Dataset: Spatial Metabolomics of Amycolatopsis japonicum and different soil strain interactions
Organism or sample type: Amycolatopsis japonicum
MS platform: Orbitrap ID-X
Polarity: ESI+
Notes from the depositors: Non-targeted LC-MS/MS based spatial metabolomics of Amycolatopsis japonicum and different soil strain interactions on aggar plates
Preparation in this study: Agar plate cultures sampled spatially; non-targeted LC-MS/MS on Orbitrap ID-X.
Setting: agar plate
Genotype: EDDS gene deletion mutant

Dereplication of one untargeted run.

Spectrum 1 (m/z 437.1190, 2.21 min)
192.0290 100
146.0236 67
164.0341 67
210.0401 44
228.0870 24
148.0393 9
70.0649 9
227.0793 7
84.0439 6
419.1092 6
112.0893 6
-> Formula only (level 4): C19H20N2O10, [M+H]+.
Peak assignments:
- 419.1092 = C19H19N2O9+ (loss of H2O)
- 228.0870 = C10H14NO5+
- 210.0401 = C9H8NO5+
- 192.0290 = C9H6NO4+
- 164.0341 = C8H6NO3+
- 148.0393 = C8H6NO2+
- 84.0439 = C4H6NO+
- 70.0649 = C4H8N+

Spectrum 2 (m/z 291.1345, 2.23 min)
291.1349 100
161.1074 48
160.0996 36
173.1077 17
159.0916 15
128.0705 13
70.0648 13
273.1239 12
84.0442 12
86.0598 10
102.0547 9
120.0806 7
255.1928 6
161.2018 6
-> Tentative composition C15H19N2O4+.
Peak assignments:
- 291.1349 = C15H19N2O4+ (precursor)
- 273.1239 = C15H17N2O3+ (loss of H2O)
- 173.1077 = C11H13N2+ (loss of C4H6O4)
- 161.1074 = C10H13N2+ (loss of C5H6O4)
- 160.0996 = C10H12N2+•
- 159.0916 = C10H11N2+ (loss of C5H8O4)
- 128.0705 = C6H10NO2+ (loss of C9H9NO2)
- 120.0806 = C8H10N+ (loss of C7H9NO4)
- 102.0547 = C4H8NO2+ (loss of C11H11NO2)
- 86.0598 = C4H8NO+
- 84.0442 = C4H6NO+
- 70.0648 = C4H8N+

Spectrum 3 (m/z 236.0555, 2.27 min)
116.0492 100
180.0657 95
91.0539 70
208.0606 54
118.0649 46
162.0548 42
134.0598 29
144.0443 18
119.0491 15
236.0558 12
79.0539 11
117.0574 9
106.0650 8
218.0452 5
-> Likely formula C11H9NO5 ([M+H]+, ion C11H10NO5+).
Peak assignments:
- 236.0558 = C11H10NO5+ (precursor)
- 218.0452 = C11H8NO4+ (loss of H2O)
- 208.0606 = C10H10NO4+ (loss of CO)
- 180.0657 = C9H10NO3+ (loss of C2O2)
- 162.0548 = C9H8NO2+ (loss of C2H2O3)
- 144.0443 = C9H6NO+ (loss of C2H4O4)
- 134.0598 = C8H8NO+ (loss of C3H2O4)
- 119.0491 = C8H7O+ (loss of C3H3NO4)
- 118.0649 = C8H8N+ (loss of C3H2O5)
- 116.0492 = C8H6N+ (loss of C3H4O5)
- 106.0650 = C7H8N+ (loss of C4H2O5)
- 91.0539 = C7H7+ (loss of C4H3NO5)
- 79.0539 = C6H7+ (loss of C5H3NO5)

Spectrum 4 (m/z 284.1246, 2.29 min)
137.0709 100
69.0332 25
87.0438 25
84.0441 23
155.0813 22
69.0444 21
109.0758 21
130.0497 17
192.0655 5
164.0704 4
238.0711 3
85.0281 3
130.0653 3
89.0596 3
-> Likely formula C12H17N3O5 ([M+H]+, ion C12H18N3O5+). Class: Carboxylic acids and derivatives.
Ranked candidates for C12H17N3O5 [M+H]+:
- O=C(O)CCC(NC(=O)CCCn1cccn1)C(=O)O (in silico) 15%
- something else 85%
Peak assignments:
- 192.0655 = C10H10NO3+ (loss of C2H8N2O2)
- 155.0813 = C7H11N2O2+ (loss of C5H7NO3)
- 137.0709 = C7H9N2O+ (loss of C5H9NO4)
- 130.0497 = C5H8NO3+ (loss of C7H10N2O2)
- 109.0758 = C6H9N2+ (loss of C6H9NO5)
- 87.0438 = C4H7O2+ (loss of C8H11N3O3)
- 84.0441 = C4H6NO+
- 69.0444 = C3H5N2+
- 69.0332 = C4H5O+

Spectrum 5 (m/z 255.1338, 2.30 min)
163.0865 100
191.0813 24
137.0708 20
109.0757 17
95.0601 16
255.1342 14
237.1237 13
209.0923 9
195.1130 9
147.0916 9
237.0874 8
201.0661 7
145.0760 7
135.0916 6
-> Tentative composition C12H19N2O4+.
Peak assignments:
- 255.1342 = C12H19N2O4+ (precursor)
- 237.1237 = C12H17N2O3+ (loss of H2O)
- 209.0923 = C10H13N2O3+ (loss of C2H6O)
- 195.1130 = C10H15N2O2+ (loss of C2H4O2)
- 191.0813 = C10H11N2O2+ (loss of C2H8O2)
- 163.0865 = C9H11N2O+ (loss of C3H8O3)
- 147.0916 = C9H11N2+ (loss of C3H8O4)
- 145.0760 = C9H9N2+ (loss of C3H10O4)
- 137.0708 = C7H9N2O+ (loss of C5H10O3)
- 135.0916 = C8H11N2+ (loss of C4H8O4)
- 109.0757 = C6H9N2+ (loss of C6H10O4)
- 95.0601 = C5H7N2+ (loss of C7H12O4)

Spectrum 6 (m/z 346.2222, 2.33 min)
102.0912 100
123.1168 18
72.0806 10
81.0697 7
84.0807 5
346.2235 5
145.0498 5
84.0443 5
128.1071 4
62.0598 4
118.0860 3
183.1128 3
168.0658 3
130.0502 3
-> Likely formula C17H31NO6 ([M+H]+, ion C17H32NO6+).
Ranked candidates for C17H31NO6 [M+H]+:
- CC1(C)CC(OC(=O)CCC(=O)OCCO)CC(C)(C)N1CCO (in silico) 16%
- CC1(C)CC(OCCOC(=O)CCC(=O)O)CC(C)(C)N1CCO (in silico) 5%
- something else 79%
Peak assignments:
- 346.2235 = C17H32NO6+ (precursor)
- 145.0498 = C6H9O4+
- 128.1071 = C7H14NO+
- 123.1168 = C9H15+
- 102.0912 = C5H12NO+
- 84.0807 = C5H10N+
- 84.0443 = C4H6NO+
- 81.0697 = C6H9+
- 72.0806 = C4H10N+

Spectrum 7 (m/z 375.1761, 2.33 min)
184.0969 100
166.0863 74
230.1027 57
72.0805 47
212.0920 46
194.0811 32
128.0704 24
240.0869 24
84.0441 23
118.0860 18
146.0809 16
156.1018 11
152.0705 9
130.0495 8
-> Likely formula C16H26N2O8 ([M+H]+, ion C16H27N2O8+). Class: Carboxylic acids and derivatives.
Peak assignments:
- 240.0869 = C11H14NO5+ (loss of C5H13NO3)
- 230.1027 = C10H16NO5+ (loss of C6H11NO3)
- 212.0920 = C10H14NO4+ (loss of C6H13NO4)
- 194.0811 = C10H12NO3+ (loss of C6H15NO5)
- 184.0969 = C9H14NO3+ (loss of C7H13NO5)
- 166.0863 = C9H12NO2+
- 156.1018 = C8H14NO2+
- 152.0705 = C8H10NO2+
- 146.0809 = C6H12NO3+
- 130.0495 = C5H8NO3+
- 128.0704 = C6H10NO2+
- 118.0860 = C5H12NO2+
- 84.0441 = C4H6NO+
- 72.0805 = C4H10N+

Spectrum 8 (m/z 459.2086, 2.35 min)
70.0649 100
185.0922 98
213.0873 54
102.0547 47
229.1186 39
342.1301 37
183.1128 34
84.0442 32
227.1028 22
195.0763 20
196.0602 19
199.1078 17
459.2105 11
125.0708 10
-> Likely formula C19H30N4O9 ([M+H]+, ion C19H31N4O9+).
Ranked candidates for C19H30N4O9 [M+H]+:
- CC(C)C(NC(=O)C(CCC(=O)O)NC(=O)C1CCCN1C(=O)C(N)CC(=O)O)C(=O)O (in silico) 15%
- something else 85%
Peak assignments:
- 459.2105 = C19H31N4O9+ (precursor)
- 342.1301 = C14H20N3O7+ (loss of C5H11NO2)
- 229.1186 = C10H17N2O4+
- 227.1028 = C10H15N2O4+
- 213.0873 = C9H13N2O4+
- 199.1078 = C9H15N2O3+
- 196.0602 = C9H10NO4+
- 195.0763 = C9H11N2O3+
- 185.0922 = C8H13N2O3+
- 183.1128 = C9H15N2O2+
- 125.0708 = C6H9N2O+
- 102.0547 = C4H8NO2+
- 84.0442 = C4H6NO+
- 70.0649 = C4H8N+

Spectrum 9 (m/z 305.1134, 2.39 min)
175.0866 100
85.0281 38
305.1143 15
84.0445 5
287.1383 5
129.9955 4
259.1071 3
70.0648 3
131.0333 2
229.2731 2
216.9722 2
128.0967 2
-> Tentative composition C15H17N2O5+. Another ion of the same compound would help confirm this.
Peak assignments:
- 305.1143 = C15H17N2O5+ (precursor)
- 175.0866 = C10H11N2O+ (loss of C5H6O4)
- 85.0281 = C4H5O2+
- 84.0445 = C4H6NO+

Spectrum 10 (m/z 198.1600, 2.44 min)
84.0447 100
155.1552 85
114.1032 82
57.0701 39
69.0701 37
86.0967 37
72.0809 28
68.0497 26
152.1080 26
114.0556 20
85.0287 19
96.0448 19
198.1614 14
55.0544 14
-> Ion formula C10H20N3O+; adduct and structure open. Another ion of the same compound would help confirm this.
Peak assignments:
- 198.1614 = C10H20N3O+ (precursor)
- 114.1032 = C5H12N3+ (loss of C5H8O)
- 96.0448 = C5H6NO+ (loss of C5H14N2)
- 86.0967 = C5H12N+ (loss of C5H8N2O)
- 84.0447 = C4H6NO+ (loss of C6H14N2)
- 72.0809 = C4H10N+ (loss of C6H10N2O)
- 69.0701 = C5H9+ (loss of C5H11N3O)
- 68.0497 = C4H6N+ (loss of C6H14N2O)
- 57.0701 = C4H9+ (loss of C6H11N3O)
- 55.0544 = C4H7+ (loss of C6H13N3O)

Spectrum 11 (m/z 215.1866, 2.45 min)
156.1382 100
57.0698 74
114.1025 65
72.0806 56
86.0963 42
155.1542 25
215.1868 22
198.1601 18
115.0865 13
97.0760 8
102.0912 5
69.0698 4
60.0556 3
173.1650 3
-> Likely formula C10H22N4O ([M+H]+, ion C10H23N4O+).
Ranked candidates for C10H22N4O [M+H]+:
- CC(C)CC(=O)NCCCCNC(=N)N (in silico) 10%
- N-[4-(diaminomethylideneamino)butyl]pentanamide, CCCCC(=O)NCCCCNC(=N)N (in silico) 3%
- something else 87%
Peak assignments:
- 215.1868 = C10H23N4O+ (precursor)
- 198.1601 = C10H20N3O+ (loss of NH3)
- 156.1382 = C9H18NO+ (loss of CH5N3)
- 155.1542 = C9H19N2+ (loss of CH4N2O)
- 115.0865 = C5H11N2O+ (loss of C5H12N2)
- 114.1025 = C5H12N3+ (loss of C5H11NO)
- 102.0912 = C5H12NO+ (loss of C5H11N3)
- 97.0760 = C5H9N2+ (loss of C5H14N2O)
- 86.0963 = C5H12N+ (loss of C5H11N3O)
- 72.0806 = C4H10N+ (loss of C6H13N3O)
- 57.0698 = C4H9+ (loss of C6H14N4O)

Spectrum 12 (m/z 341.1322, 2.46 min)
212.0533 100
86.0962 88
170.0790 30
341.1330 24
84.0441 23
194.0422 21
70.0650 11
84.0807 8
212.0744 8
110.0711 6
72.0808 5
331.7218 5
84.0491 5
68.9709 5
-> Likely formula C13H22N2O7 ([M+Na]+, ion C13H22N2NaO7+). Class: Carboxylic acids and derivatives.
Peak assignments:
- 341.1330 = C13H22N2NaO7+ (precursor)
- 212.0533 = C7H11NNaO5+ (loss of C6H11NO2)
- 194.0422 = C7H9NNaO4+ (loss of C6H13NO3)
- 170.0790 = C6H13NNaO3+ (loss of C7H9NO4)
- 86.0962 = C5H12N+
- 84.0807 = C5H10N+
- 84.0441 = C4H6NO+
- 72.0808 = C4H10N+
- 70.0650 = C4H8N+

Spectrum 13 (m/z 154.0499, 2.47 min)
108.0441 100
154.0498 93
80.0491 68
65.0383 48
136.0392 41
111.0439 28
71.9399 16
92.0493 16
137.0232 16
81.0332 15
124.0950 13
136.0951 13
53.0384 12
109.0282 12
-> Ion formula C7H8NO3+; adduct and structure open.
Peak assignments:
- 154.0498 = C7H8NO3+ (precursor)
- 137.0232 = C7H5O3+ (loss of NH3)
- 136.0392 = C7H6NO2+ (loss of H2O)
- 111.0439 = C6H7O2+ (loss of HNCO)
- 109.0282 = C6H5O2+ (loss of CH3NO)
- 108.0441 = C6H6NO+ (loss of CH2O2)
- 92.0493 = C6H6N+ (loss of CH2O3)
- 81.0332 = C5H5O+ (loss of C2H3NO2)
- 80.0491 = C5H6N+ (loss of C2H2O3)
- 65.0383 = C5H5+ (loss of C2H3NO3)
- 53.0384 = C4H5+ (loss of C3H3NO3)

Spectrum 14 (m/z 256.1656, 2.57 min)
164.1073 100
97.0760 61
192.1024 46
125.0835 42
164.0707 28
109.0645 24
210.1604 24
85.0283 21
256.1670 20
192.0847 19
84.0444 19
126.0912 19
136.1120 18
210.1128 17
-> Tentative composition C12H22N3O3+.
Peak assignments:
- 256.1670 = C12H22N3O3+ (precursor)
- 210.1604 = C11H20N3O+ (loss of CH2O2)
- 210.1128 = C11H16NO3+ (loss of CH6N2)
- 192.1024 = C11H14NO2+ (loss of CH8N2O)
- 164.1073 = C10H14NO+ (loss of C2H8N2O2)
- 164.0707 = C9H10NO2+ (loss of C3H12N2O)
- 136.1120 = C9H14N+ (loss of C3H8N2O3)
- 126.0912 = C7H12NO+ (loss of C5H10N2O2)
- 109.0645 = C7H9O+ (loss of C5H13N3O2)
- 97.0760 = C5H9N2+ (loss of C7H13NO3)
- 85.0283 = C4H5O2+ (loss of C8H17N3O)
- 84.0444 = C4H6NO+ (loss of C8H16N2O2)

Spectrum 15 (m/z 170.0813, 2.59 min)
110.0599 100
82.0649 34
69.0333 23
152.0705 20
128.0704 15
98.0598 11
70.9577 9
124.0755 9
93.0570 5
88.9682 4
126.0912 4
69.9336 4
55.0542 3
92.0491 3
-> Ion formula C8H12NO3+; adduct and structure open.
Peak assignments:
- 152.0705 = C8H10NO2+ (loss of H2O)
- 128.0704 = C6H10NO2+ (loss of C2H2O)
- 124.0755 = C7H10NO+ (loss of CH2O2)
- 110.0599 = C6H8NO+ (loss of C2H4O2)
- 98.0598 = C5H8NO+ (loss of C3H4O2)
- 82.0649 = C5H8N+ (loss of C3H4O3)
- 69.0333 = C4H5O+ (loss of C4H7NO2)

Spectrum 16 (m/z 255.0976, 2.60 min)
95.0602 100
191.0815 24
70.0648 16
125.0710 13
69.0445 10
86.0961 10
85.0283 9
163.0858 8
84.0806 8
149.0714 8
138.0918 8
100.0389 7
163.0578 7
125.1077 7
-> Ion formula C11H15N2O5+; adduct and structure open.
Peak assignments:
- 191.0815 = C10H11N2O2+ (loss of CH2O2 + H2O)
- 163.0858 = C9H11N2O+ (loss of C2H4O4)
- 149.0714 = C8H9N2O+ (loss of C3H6O4)
- 138.0918 = C8H12NO+ (loss of C3H3NO4)
- 125.1077 = C7H13N2+ (loss of C4H2O5)
- 125.0710 = C6H9N2O+ (loss of C5H6O4)
- 100.0389 = C4H6NO2+ (loss of C7H9NO3)
- 95.0602 = C5H7N2+ (loss of C6H8O5)
- 86.0961 = C5H12N+ (loss of C6H3NO5)
- 85.0283 = C4H5O2+ (loss of C7H10N2O3)
- 84.0806 = C5H10N+ (loss of C6H5NO5)
- 70.0648 = C4H8N+ (loss of C7H7NO5)
- 69.0445 = C3H5N2+ (loss of C8H10O5)

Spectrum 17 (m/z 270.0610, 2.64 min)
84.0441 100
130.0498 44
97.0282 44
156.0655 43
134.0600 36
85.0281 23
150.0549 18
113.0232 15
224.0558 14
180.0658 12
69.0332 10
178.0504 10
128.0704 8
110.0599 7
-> Ion formula C11H12NO7+; adduct and structure open.
Peak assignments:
- 224.0558 = C10H10NO5+ (loss of CH2O2)
- 180.0658 = C9H10NO3+ (loss of C2H2O4)
- 178.0504 = C9H8NO3+ (loss of C2H4O4)
- 156.0655 = C7H10NO3+ (loss of C4H2O4)
- 150.0549 = C8H8NO2+ (loss of C3H4O5)
- 134.0600 = C8H8NO+ (loss of C3H4O6)
- 130.0498 = C5H8NO3+ (loss of C6H4O4)
- 113.0232 = C5H5O3+ (loss of C6H7NO4)
- 110.0599 = C6H8NO+ (loss of C5H4O6)
- 97.0282 = C5H5O2+ (loss of C6H7NO5)
- 85.0281 = C4H5O2+ (loss of C7H7NO5)
- 84.0441 = C4H6NO+ (loss of C7H6O6)
- 69.0332 = C4H5O+

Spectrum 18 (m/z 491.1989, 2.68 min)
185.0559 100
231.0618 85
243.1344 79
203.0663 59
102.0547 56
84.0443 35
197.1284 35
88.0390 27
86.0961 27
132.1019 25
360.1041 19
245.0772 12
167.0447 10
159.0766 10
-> Likely formula C19H30N4O11 ([M+H]+, ion C19H31N4O11+).
Ranked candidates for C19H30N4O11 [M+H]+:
- CC(C)CC(NC(=O)C(CCC(=O)O)NC(=O)C(CC(=O)O)NC(=O)C(N)CC(=O)O)C(=O)O (in silico) 7%
- CCC(C)C(NC(=O)C(CCC(=O)O)NC(=O)C(CC(=O)O)NC(=O)C(N)CC(=O)O)C(=O)O (in silico) 5%
- something else 88%
Peak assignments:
- 360.1041 = C13H18N3O9+ (loss of C6H13NO2)
- 245.0772 = C9H13N2O6+
- 243.1344 = C11H19N2O4+
- 231.0618 = C8H11N2O6+
- 203.0663 = C7H11N2O5+
- 197.1284 = C10H17N2O2+
- 185.0559 = C7H9N2O4+
- 167.0447 = C7H7N2O3+
- 159.0766 = C6H11N2O3+
- 132.1019 = C6H14NO2+
- 102.0547 = C4H8NO2+
- 88.0390 = C3H6NO2+
- 86.0961 = C5H12N+
- 84.0443 = C4H6NO+

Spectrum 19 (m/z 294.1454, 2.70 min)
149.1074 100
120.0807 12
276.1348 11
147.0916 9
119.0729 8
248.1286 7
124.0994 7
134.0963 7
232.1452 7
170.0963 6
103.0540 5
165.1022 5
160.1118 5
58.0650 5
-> Tentative composition C14H20N3O4+.
Peak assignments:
- 276.1348 = C14H18N3O3+ (loss of H2O)
- 170.0963 = C12H12N+ (loss of C2H8N2O4)
- 165.1022 = C9H13N2O+ (loss of C5H7NO3)
- 160.1118 = C11H14N+ (loss of C3H6N2O4)
- 149.1074 = C9H13N2+ (loss of C5H7NO4)
- 147.0916 = C9H11N2+ (loss of C5H9NO4)
- 134.0963 = C9H12N+ (loss of C5H8N2O4)
- 120.0807 = C8H10N+ (loss of C6H10N2O4)
- 103.0540 = C8H7+ (loss of C6H13N3O4)
- 58.0650 = C3H8N+

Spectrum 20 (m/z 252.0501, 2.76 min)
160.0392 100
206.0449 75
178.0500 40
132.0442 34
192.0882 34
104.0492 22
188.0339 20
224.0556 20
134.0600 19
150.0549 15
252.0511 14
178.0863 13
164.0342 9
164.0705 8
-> Likely formula C11H9NO6 ([M+H]+, ion C11H10NO6+).
Peak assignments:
- 252.0511 = C11H10NO6+ (precursor)
- 224.0556 = C10H10NO5+ (loss of CO)
- 206.0449 = C10H8NO4+ (loss of CH2O2)
- 188.0339 = C10H6NO3+ (loss of CH2O2 + H2O)
- 178.0500 = C9H8NO3+ (loss of C2H2O3)
- 164.0705 = C9H10NO2+ (loss of C2O4)
- 164.0342 = C8H6NO3+ (loss of C3H4O3)
- 160.0392 = C9H6NO2+ (loss of C2H4O4)
- 150.0549 = C8H8NO2+ (loss of C3H2O4)
- 134.0600 = C8H8NO+ (loss of C3H2O5)
- 132.0442 = C8H6NO+ (loss of C3H4O5)
- 104.0492 = C7H6N+ (loss of C4H4O6)

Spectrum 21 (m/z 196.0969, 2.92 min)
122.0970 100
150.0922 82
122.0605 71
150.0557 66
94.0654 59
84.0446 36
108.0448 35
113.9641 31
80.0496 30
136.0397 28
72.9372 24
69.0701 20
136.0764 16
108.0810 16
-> Ion formula C10H14NO3+; adduct and structure open.
Peak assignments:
- 150.0557 = C8H8NO2+ (loss of C2H6O)
- 136.0764 = C8H10NO+ (loss of C2H4O2)
- 136.0397 = C7H6NO2+ (loss of C3H8O)
- 122.0970 = C8H12N+ (loss of C2H2O3)
- 122.0605 = C7H8NO+ (loss of C3H6O2)
- 108.0810 = C7H10N+ (loss of C3H4O3)
- 108.0448 = C6H6NO+ (loss of C4H8O2)
- 94.0654 = C6H8N+ (loss of C4H6O3)
- 84.0446 = C4H6NO+ (loss of C6H8O2)
- 80.0496 = C5H6N+ (loss of C5H8O3)
- 69.0701 = C5H9+ (loss of C5H5NO3)

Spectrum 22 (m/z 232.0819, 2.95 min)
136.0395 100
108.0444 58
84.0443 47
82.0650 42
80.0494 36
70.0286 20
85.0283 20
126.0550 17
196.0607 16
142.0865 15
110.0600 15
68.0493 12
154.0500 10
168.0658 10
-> Likely formula C9H13NO6 ([M+H]+, ion C9H14NO6+).
Ranked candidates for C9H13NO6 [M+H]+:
- COC(=O)C(CC(=O)O)N1CC(O)CC1=O 14%
- COC(=O)C=CNC(CCC(=O)O)C(=O)O (in silico) 13%
- something else 73%
Peak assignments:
- 196.0607 = C9H10NO4+ (loss of 2 H2O)
- 168.0658 = C8H10NO3+ (loss of CH2O2 + H2O)
- 154.0500 = C7H8NO3+ (loss of C2H6O3)
- 142.0865 = C7H12NO2+ (loss of C2H2O4)
- 136.0395 = C7H6NO2+ (loss of C2H8O4)
- 126.0550 = C6H8NO2+ (loss of C3H6O4)
- 110.0600 = C6H8NO+ (loss of C3H6O5)
- 108.0444 = C6H6NO+ (loss of C3H8O5)
- 85.0283 = C4H5O2+ (loss of C5H9NO4)
- 84.0443 = C4H6NO+ (loss of C5H8O5)
- 82.0650 = C5H8N+ (loss of C4H6O6)
- 80.0494 = C5H6N+ (loss of C4H8O6)
- 70.0286 = C3H4NO+ (loss of C6H10O5)
- 68.0493 = C4H6N+ (loss of C5H8O6)

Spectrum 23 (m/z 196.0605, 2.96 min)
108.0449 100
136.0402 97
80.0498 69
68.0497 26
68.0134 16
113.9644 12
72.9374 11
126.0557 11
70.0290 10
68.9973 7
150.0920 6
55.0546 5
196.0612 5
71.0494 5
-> Ion formula C9H10NO4+; adduct and structure open.
Peak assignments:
- 196.0612 = C9H10NO4+ (precursor)
- 126.0557 = C6H8NO2+ (loss of C3H2O2)
- 108.0449 = C6H6NO+ (loss of C3H4O3)
- 80.0498 = C5H6N+ (loss of C4H4O4)
- 71.0494 = C4H7O+ (loss of C5H3NO3)
- 70.0290 = C3H4NO+ (loss of C6H6O3)
- 68.9973 = C3HO2+ (loss of C6H9NO2)
- 68.0497 = C4H6N+ (loss of C5H4O4)
- 68.0134 = C3H2NO+ (loss of C6H8O3)
- 55.0546 = C4H7+ (loss of C5H3NO4)

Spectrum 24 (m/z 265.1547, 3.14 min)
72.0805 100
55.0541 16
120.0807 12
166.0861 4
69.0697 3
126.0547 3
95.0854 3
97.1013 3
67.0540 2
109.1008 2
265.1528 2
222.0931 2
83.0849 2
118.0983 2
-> Ion formula C14H21N2O3+; adduct and structure open.
Peak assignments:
- 265.1528 = C14H21N2O3+ (precursor)
- 120.0807 = C8H10N+ (loss of C6H11NO3)
- 72.0805 = C4H10N+ (loss of C10H11NO3)
- 55.0541 = C4H7+

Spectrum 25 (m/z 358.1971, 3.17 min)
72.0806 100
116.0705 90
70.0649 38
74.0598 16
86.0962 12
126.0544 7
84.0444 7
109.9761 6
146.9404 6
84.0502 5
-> Likely formula C16H27N3O6 ([M+H]+, ion C16H28N3O6+). Class: Carboxylic acids and derivatives.
Peak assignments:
- 126.0544 = C6H8NO2+
- 116.0705 = C5H10NO2+
- 86.0962 = C5H12N+
- 84.0444 = C4H6NO+
- 74.0598 = C3H8NO+
- 72.0806 = C4H10N+
- 70.0649 = C4H8N+

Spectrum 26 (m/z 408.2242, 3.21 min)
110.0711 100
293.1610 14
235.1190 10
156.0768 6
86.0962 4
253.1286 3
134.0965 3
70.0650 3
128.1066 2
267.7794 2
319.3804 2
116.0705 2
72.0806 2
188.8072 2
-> Likely formula C19H29N5O5 ([M+H]+, ion C19H30N5O5+).
Ranked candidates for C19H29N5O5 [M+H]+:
- CCC(C)C(NC(C)=O)C(=O)NC(Cc1cnc[nH]1)C(=O)N1CCCC1C(=O)O (in silico) 9%
- CC(=O)NC(CC(C)C)C(=O)NC(Cc1cnc[nH]1)C(=O)N1CCCC1C(=O)O (in silico) 6%
- something else 85%
Peak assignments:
- 293.1610 = C14H21N4O3+ (loss of C5H9NO2)
- 235.1190 = C11H15N4O2+ (loss of C8H15NO3)
- 156.0768 = C6H10N3O2+
- 110.0711 = C5H8N3+

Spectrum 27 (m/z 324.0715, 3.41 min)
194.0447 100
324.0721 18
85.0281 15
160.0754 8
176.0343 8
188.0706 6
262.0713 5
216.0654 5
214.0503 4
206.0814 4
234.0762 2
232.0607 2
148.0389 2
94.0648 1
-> Likely formula C14H13NO8 ([M+H]+, ion C14H14NO8+).
Ranked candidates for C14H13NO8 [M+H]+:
- O=C(O)CCC(C(=O)O)N1Cc2c(C(=O)O)cc(O)cc2C1=O (in silico) 21%
- something else 79%
Peak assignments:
- 324.0721 = C14H14NO8+ (precursor)
- 262.0713 = C13H12NO5+ (loss of CH2O3)
- 216.0654 = C12H10NO3+ (loss of C2H4O5)
- 214.0503 = C12H8NO3+ (loss of C2H6O5)
- 206.0814 = C11H12NO3+ (loss of C3H2O5)
- 194.0447 = C9H8NO4+ (loss of C5H6O4)
- 188.0706 = C11H10NO2+ (loss of C3H4O6)
- 176.0343 = C9H6NO3+ (loss of C5H8O5)
- 160.0754 = C10H10NO+ (loss of C4H4O7)
- 85.0281 = C4H5O2+

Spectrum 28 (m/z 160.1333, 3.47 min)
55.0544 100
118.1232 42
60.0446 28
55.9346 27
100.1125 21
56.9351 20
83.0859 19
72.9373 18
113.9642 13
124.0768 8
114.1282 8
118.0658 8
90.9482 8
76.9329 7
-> Ion formula C8H18NO2+; adduct and structure open.
Peak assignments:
- 118.1232 = C6H16NO+ (loss of C2H2O)
- 114.1282 = C7H16N+ (loss of CH2O2)
- 100.1125 = C6H14N+ (loss of C2H4O2)
- 83.0859 = C6H11+ (loss of C2H7NO2)
- 60.0446 = C2H6NO+ (loss of C6H12O)
- 55.0544 = C4H7+ (loss of C4H11NO2)

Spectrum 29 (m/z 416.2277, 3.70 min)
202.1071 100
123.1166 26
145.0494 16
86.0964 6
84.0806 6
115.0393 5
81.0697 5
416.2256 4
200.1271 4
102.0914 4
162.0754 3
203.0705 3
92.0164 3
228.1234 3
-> Likely formula C20H33NO8 ([M+H]+, ion C20H34NO8+).
Ranked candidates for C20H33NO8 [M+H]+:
- COC(=O)CCC(=O)OC1CC(C)(C)N(CCOC(=O)CCC(=O)O)C(C)(C)C1 (in silico) 21%
- something else 79%
Peak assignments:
- 416.2256 = C20H34NO8+ (precursor)
- 202.1071 = C9H16NO4+
- 145.0494 = C6H9O4+
- 123.1166 = C9H15+
- 115.0393 = C5H7O3+
- 86.0964 = C5H12N+
- 84.0806 = C5H10N+
- 81.0697 = C6H9+

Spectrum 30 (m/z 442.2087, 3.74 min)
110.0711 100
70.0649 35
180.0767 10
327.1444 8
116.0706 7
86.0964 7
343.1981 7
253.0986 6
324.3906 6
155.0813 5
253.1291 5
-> Likely formula C22H27N5O5 ([M+H]+, ion C22H28N5O5+).
Ranked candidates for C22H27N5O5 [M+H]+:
- CC(=O)NC(Cc1cnc[nH]1)C(=O)NC(Cc1ccccc1)C(=O)N1CCCC1C(=O)O (in silico) 15%
- CC(=O)NC(Cc1ccccc1)C(=O)NC(Cc1cnc[nH]1)C(=O)N1CCCC1C(=O)O 6%
- CC(=O)NC(Cc1cnc[nH]1)C(=O)N1CCCC1C(=O)NC(Cc1ccccc1)C(=O)O 4%
- something else 75%
Peak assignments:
- 327.1444 = C17H19N4O3+ (loss of C5H9NO2)
- 253.1291 = C11H17N4O3+ (loss of C11H11NO2)
- 180.0767 = C8H10N3O2+
- 155.0813 = C7H11N2O2+
- 116.0706 = C5H10NO2+
- 110.0711 = C5H8N3+
- 86.0964 = C5H12N+
- 70.0649 = C4H8N+

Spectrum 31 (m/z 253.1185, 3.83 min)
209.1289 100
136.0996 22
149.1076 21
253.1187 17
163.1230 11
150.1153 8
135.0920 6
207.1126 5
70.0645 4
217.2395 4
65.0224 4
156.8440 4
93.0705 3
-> Tentative composition C12H17N2O4+. Another ion of the same compound would help confirm this.
Peak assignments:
- 253.1187 = C12H17N2O4+ (precursor)
- 209.1289 = C11H17N2O2+ (loss of CO2)
- 207.1126 = C11H15N2O2+ (loss of CH2O2)
- 163.1230 = C10H15N2+ (loss of C2H2O4)
- 149.1076 = C9H13N2+ (loss of C3H4O4)
- 136.0996 = C8H12N2+•
- 135.0920 = C8H11N2+ (loss of C4H6O4)
- 70.0645 = C4H8N+ (loss of C8H9NO4)

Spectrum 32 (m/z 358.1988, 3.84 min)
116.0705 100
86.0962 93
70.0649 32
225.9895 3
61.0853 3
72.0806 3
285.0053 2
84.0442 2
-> Likely formula C16H27N3O6 ([M+H]+, ion C16H28N3O6+).
Ranked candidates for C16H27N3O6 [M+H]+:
- CCC(C)C(NC(=O)C(CO)NC(C)=O)C(=O)N1CCCC1C(=O)O (in silico) 12%
- something else 88%
Peak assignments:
- 116.0705 = C5H10NO2+
- 86.0962 = C5H12N+
- 70.0649 = C4H8N+

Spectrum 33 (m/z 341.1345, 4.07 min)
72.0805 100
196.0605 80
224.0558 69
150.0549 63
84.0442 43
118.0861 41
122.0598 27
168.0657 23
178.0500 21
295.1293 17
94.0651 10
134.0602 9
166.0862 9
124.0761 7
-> Ion formula C15H21N2O7+; adduct and structure open. Class: Carboxylic acids and derivatives.
Peak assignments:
- 295.1293 = C14H19N2O5+ (loss of CH2O2)
- 224.0558 = C10H10NO5+ (loss of C5H11NO2)
- 196.0605 = C9H10NO4+ (loss of C6H11NO3)
- 178.0500 = C9H8NO3+ (loss of C6H13NO4)
- 168.0657 = C8H10NO3+ (loss of C7H11NO4)
- 166.0862 = C9H12NO2+ (loss of C6H9NO5)
- 150.0549 = C8H8NO2+ (loss of C7H13NO5)
- 134.0602 = C8H8NO+
- 124.0761 = C7H10NO+
- 122.0598 = C7H8NO+
- 118.0861 = C5H12NO2+
- 94.0651 = C6H8N+
- 84.0442 = C4H6NO+
- 72.0805 = C4H10N+
